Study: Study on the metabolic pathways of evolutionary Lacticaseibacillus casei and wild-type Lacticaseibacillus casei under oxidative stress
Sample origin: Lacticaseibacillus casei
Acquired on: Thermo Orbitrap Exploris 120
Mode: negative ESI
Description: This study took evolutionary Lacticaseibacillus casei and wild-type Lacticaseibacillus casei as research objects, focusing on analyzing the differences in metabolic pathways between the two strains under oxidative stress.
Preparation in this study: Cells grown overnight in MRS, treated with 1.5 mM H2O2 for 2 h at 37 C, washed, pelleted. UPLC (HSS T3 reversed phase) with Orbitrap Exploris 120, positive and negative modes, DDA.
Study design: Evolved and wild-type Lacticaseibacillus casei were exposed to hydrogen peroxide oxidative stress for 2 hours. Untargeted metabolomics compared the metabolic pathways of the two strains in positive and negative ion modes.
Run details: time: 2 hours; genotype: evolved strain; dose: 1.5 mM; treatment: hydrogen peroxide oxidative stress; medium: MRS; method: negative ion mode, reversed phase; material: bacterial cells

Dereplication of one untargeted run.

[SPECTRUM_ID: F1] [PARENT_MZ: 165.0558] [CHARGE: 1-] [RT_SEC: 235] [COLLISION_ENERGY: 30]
72.9930;14 C2HO3- (loss of C7H8)
74.0012;2
77.0398;3
91.0546;3 C7H7- (loss of C2H2O3)
103.0551;8 C8H7- (loss of CH2O3)
119.0505;16 C8H7O- (loss of CH2O2)
121.0296;59
136.9332;3
147.0453;100 C9H7O2- (loss of H2O)
165.0558;54 C9H9O3- (precursor)
Assignment: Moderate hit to 3-phenyllactic acid, O=C(O)C(O)Cc1ccccc1; C9H10O3 as [M-H]-. The formula is firmer than the structure. Ambiguous: Tropic acid (O=C(O)C(CO)c1ccccc1) fits too. Belongs to Phenylpropanoids and polyketides > Phenylpropanoic acids.

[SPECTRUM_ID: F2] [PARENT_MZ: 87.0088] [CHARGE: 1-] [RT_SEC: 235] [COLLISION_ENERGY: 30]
41.0033;2 C2HO- (loss of CH2O2)
43.0189;3 C2H3O- (loss of CO2)
59.0139;1 C2H3O2- (loss of CO)
87.0088;100 C3H3O3- (precursor)
Assignment: Ion formula C3H3O3-; adduct and structure open. May be an in-source fragment.

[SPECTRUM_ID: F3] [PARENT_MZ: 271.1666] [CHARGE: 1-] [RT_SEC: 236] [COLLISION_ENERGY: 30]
86.0619;8 C4H8NO-
87.0090;12 C3H3O3-
88.0403;66 C3H6NO2-
116.0719;34 C5H10NO2-
123.0913;7
130.0874;100 C6H12NO2-
140.0356;14 C6H6NO3-
140.0719;9 C7H10NO2-
182.0824;58 C9H12NO3- (loss of C4H11NO)
183.1513;20
185.1657;87 C10H21N2O- (loss of C3H2O3)
211.1338;16 C12H19O3- (loss of CH4N2O)
227.1417;19
227.1753;19
229.1539;8
271.1669;98 C13H23N2O4- (precursor)
Assignment: Ion formula C13H23N2O4-; adduct and structure open. Likely class: Carboxylic acids and derivatives.

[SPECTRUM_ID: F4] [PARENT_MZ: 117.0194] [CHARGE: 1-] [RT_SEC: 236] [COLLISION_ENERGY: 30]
59.0138;5 C2H3O2- (loss of C2H2O2)
71.0138;4
71.0502;8
73.0295;100 C3H5O2- (loss of CO2)
99.0088;11 C4H3O3- (loss of H2O)
117.0193;73 C4H5O4- (precursor)
Assignment: Ion formula C4H5O4-; adduct and structure open.

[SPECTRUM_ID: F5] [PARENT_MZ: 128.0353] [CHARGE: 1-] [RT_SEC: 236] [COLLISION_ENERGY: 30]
41.9984;4 CNO- (loss of C4H6O2)
57.0345;1 C3H5O- (loss of C2HNO2)
85.0043;1
85.0295;13 C4H5O2- (loss of HNCO)
101.0243;2 C4H5O3- (loss of HCN)
128.0353;100 C5H6NO3- (precursor)
Assignment: Ion formula C5H6NO3-; adduct and structure open.

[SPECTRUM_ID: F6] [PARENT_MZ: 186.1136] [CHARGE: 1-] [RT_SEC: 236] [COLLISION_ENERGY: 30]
125.0967;2
130.0874;100 C6H12NO2- (loss of C3H4O)
142.0871;8 C7H12NO2- (loss of C2H4O)
142.1234;5 C8H16NO- (loss of CO2)
186.1135;49 C9H16NO3- (precursor)
Assignment: Ion C9H16NO3-, likely [M-H]- of C9H17NO3; structure open. Likely class: Carboxylic acids and derivatives.

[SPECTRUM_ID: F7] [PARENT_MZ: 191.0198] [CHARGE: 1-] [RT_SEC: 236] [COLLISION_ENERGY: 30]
57.0345;5 C3H5O-
85.0295;25 C4H5O2-
87.0087;38 C3H3O3-
102.9488;20
111.0087;100 C5H3O3- (loss of CH4O4)
129.0193;9 C5H5O4- (loss of CH2O3)
130.9984;2
145.8643;3
146.9385;6
162.8934;2
173.0092;3 C6H5O6- (loss of H2O)
191.0194;19 C6H7O7- (precursor)
Assignment: Level 2: Citric acid | C6H8O7 | [M-H]- | O=C(O)CC(O)(CC(=O)O)C(=O)O. Belongs to Organic acids and derivatives / Carboxylic acids and derivatives.

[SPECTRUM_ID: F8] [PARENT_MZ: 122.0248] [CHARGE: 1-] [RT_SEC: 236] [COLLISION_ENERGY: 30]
42.9542;2
78.0348;5 C5H4N- (loss of CO2)
92.1041;2
94.0299;13 C5H4NO- (loss of CO)
97.9721;1
122.0246;100 C6H4NO2- (precursor)
Assignment: Ion C6H4NO2-, likely [M-H]- of C6H5NO2; structure open.

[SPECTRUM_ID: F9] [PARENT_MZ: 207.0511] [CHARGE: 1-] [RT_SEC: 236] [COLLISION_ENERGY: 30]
59.0137;24 C2H3O2-
73.0295;65 C3H5O2-
85.0298;2
87.0089;4
89.0246;5 C3H5O3-
101.0246;2
101.9410;8
117.9359;4
125.8732;43
126.8739;4
127.8702;73
131.0353;3
133.0506;17 C5H9O4- (loss of C2H2O3)
145.9310;7
161.0456;100 C6H9O5- (loss of CH2O2)
162.8391;19
162.9823;2
163.8470;28
164.0718;2
165.0753;4
Assignment: Ion formula C7H11O7-; adduct and structure open.

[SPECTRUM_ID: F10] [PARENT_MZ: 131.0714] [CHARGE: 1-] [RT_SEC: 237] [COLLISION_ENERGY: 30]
57.0344;4 C3H5O- (loss of C3H6O2)
59.0137;4 C2H3O2- (loss of C4H8O)
69.0344;1
71.0138;1
73.0297;4 C3H5O2- (loss of C3H6O)
85.0295;11 C4H5O2- (loss of C2H6O)
85.0658;50 C5H9O- (loss of CH2O2)
87.0451;13 C4H7O2- (loss of C2H4O)
101.0244;1
113.0243;4
113.0607;1
131.0714;100 C6H11O3- (precursor)
Assignment: Ion formula C6H11O3-; adduct and structure open.

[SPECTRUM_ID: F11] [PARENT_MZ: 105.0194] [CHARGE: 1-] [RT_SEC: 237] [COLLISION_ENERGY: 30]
44.9982;7 CHO2- (loss of C2H4O2)
59.0138;9 C2H3O2- (loss of CH2O2)
75.0086;19 C2H3O3- (loss of CH2O)
105.0193;100 C3H5O4- (precursor)
Assignment: Ion formula C3H5O4-; adduct and structure open. Likely class: Organooxygen compounds.

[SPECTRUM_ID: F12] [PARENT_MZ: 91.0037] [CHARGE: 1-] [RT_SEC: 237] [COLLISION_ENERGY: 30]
43.0190;2
44.9982;100 CHO2- (loss of CH2O2)
Assignment: Ion formula C2H3O4-; adduct and structure open.
